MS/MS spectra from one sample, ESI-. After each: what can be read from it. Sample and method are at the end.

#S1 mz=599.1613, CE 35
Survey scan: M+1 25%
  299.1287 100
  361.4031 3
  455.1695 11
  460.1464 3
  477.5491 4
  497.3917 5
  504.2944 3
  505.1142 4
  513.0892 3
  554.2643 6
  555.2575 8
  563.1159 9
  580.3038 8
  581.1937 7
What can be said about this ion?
Composition C26H31O16-; not identified further. Confidence 0.91. Elutes at 2135 s.
Assigned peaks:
  299.1287: C18H19O4-

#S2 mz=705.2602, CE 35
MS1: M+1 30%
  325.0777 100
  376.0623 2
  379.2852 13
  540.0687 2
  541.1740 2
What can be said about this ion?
Best formula C31H46O18 as [M-H]-; not identified further. Elutes at 2201 s.
Assigned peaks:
  325.0777: C11H17O11-
  379.2852: C23H39O4-

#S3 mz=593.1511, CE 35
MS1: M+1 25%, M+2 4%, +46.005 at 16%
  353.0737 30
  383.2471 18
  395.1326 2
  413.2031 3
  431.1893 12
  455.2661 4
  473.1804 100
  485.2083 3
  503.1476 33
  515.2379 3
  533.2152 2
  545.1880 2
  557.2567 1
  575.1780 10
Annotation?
Composition C27H29O15-; not identified further. Confidence 0.91. Elutes at 2270 s.
Assigned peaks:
  353.0737: C12H17O12-

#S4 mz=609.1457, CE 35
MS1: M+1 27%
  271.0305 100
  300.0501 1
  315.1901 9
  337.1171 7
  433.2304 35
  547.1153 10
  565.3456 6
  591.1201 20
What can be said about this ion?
Composition C27H29O16-; not identified further. Confidence 0.99. Elutes at 2630 s.
Possible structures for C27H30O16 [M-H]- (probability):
  RUTIN, CC1OC(OCC2OC(Oc3c(-c4ccc(O)c(O)c4)oc4cc(O)cc(O)c4c3=O)C(O)C(O)C2O)C(O)C(O)C1O 28%
  other 72%
Assigned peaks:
  271.0305: C7H11O11-

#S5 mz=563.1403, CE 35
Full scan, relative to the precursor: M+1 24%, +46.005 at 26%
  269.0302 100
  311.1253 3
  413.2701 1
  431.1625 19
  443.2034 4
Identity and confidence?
Composition C26H27O14-; not identified further. Confidence 0.91. Elutes at 2754 s.
Assigned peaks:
  269.0302: C11H9O8-

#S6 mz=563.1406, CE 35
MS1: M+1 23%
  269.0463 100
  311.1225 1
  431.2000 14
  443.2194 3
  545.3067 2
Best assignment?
Ion C26H27O14-, likely [M-H]- of C26H28O14; structure open. Confidence 0.92. Elutes at 4165 s.
Possible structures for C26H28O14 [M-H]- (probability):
  Apiin, O=c1cc(-c2ccc(O)cc2)oc2cc(OC3OC(CO)C(O)C(O)C3OC3OCC(O)(CO)C3O)cc(O)c12 20%
  other 80%
Assigned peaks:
  269.0463: C15H9O5-

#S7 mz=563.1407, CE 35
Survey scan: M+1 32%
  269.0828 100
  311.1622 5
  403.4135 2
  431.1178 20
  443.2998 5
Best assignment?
Composition C26H27O14-; not identified further. Confidence 0.93. Elutes at 4369 s.
Possible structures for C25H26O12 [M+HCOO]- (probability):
  6'-Malonyl-3-Glu Medicarpin (NMR), COc1ccc2c(c1)OC1c3ccc(OC4OC(COC(=O)CC(=O)O)C(O)C(O)C4O)cc3OCC21 33%
  other 67%
Assigned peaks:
  269.0828: C16H13O4-
  431.1178: C18H23O12-

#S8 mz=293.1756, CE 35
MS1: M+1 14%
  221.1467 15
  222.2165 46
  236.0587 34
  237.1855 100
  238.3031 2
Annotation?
Composition C17H25O4-; not identified further. Confidence 1.00. Elutes at 4467 s.
Assigned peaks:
  237.1855: C15H25O2-

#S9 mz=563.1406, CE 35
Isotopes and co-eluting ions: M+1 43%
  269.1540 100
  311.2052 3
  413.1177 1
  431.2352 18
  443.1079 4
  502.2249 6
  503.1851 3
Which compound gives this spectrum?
Composition C26H27O14-; not identified further. Confidence 0.91. Elutes at 4561 s.
Possible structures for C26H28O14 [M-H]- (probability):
  Schaftoside, O=c1cc(-c2ccc(O)cc2)oc2c(C3OCC(O)C(O)C3O)c(O)c(C3OC(CO)C(O)C(O)C3O)c(O)c12 10%
  Isoschaftoside, O=c1cc(-c2ccc(O)cc2)oc2c(C3OC(CO)C(O)C(O)C3O)c(O)c(C3OCC(O)C(O)C3O)c(O)c12 6%
  Apiin, O=c1cc(-c2ccc(O)cc2)oc2cc(OC3OC(CO)C(O)C(O)C3OC3OCC(O)(CO)C3O)cc(O)c12 5%
  other 79%
Assigned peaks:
  269.1540: C18H21O2-

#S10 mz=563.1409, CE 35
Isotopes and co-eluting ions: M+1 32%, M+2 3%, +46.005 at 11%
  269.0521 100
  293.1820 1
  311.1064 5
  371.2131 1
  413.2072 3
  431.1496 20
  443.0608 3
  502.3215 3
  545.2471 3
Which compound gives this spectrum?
Ion C26H27O14-, likely [M-H]- of C26H28O14; structure open. Confidence 0.95. Elutes at 4726 s.
Possible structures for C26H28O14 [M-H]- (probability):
  Apiin, O=c1cc(-c2ccc(O)cc2)oc2cc(OC3OC(CO)C(O)C(O)C3OC3OCC(O)(CO)C3O)cc(O)c12 30%
  O=c1cc(-c2ccc(O)cc2)oc2cc(OC3OC(CO)C(OC4OCC(O)(CO)C4O)C(O)C3O)cc(O)c12 5%
  O=c1cc(-c2ccc(OC3OC(CO)C(OC4OC(CO)C(O)C4O)C(O)C3O)cc2)oc2cc(O)cc(O)c12 4%
  lucidin 3-O-beta-primveroside, O=C1c2ccccc2C(=O)c2c1cc(OC1OC(COC3OCC(O)C(O)C3O)C(O)C(O)C1O)c(CO)c2O 3%
  O=c1cc(-c2ccc(O)cc2)oc2cc(OC3OC(CO)C(O)C(O)C3OC3OCC(O)C(O)C3O)cc(O)c12 3%
  other 55%
Assigned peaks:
  269.0521: C8H13O10-

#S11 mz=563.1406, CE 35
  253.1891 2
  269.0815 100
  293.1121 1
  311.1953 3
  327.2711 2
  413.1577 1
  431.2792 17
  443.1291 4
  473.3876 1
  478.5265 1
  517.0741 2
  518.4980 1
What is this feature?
Composition C26H27O14-; not identified further. Confidence 0.91. Elutes at 5130 s.
Possible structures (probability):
  Apiin, O=c1cc(-c2ccc(O)cc2)oc2cc(OC3OC(CO)C(O)C(O)C3OC3OCC(O)(CO)C3O)cc(O)c12 as [M-H]- 20%
  6'-Malonyl-3-Glu Medicarpin (NMR), COc1ccc2c(c1)OC1c3ccc(OC4OC(COC(=O)CC(=O)O)C(O)C(O)C4O)cc3OCC21 as [M+HCOO]- 13%
  other 67%
Assigned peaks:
  269.0815: C16H13O4-

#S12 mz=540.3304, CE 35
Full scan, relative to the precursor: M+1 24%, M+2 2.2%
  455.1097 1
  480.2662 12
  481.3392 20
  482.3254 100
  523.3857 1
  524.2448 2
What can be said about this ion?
Composition C25H51NO9P-; not identified further. Confidence 0.97. Elutes at 5207 s.
Assigned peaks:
  482.3254: C23H49NO7P-

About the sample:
Listed for the study as a whole: Petroselinum crispum, blank sample
Mass spectrometer: LTQ-FT (Thermo Fisher Scientific)
Sample metadata: cultivar: Paramount; tissue: shoot; treatment: greenhouse grown; organism: Petroselinum crispum
Study: LC-MS analysis of parsley
Accession: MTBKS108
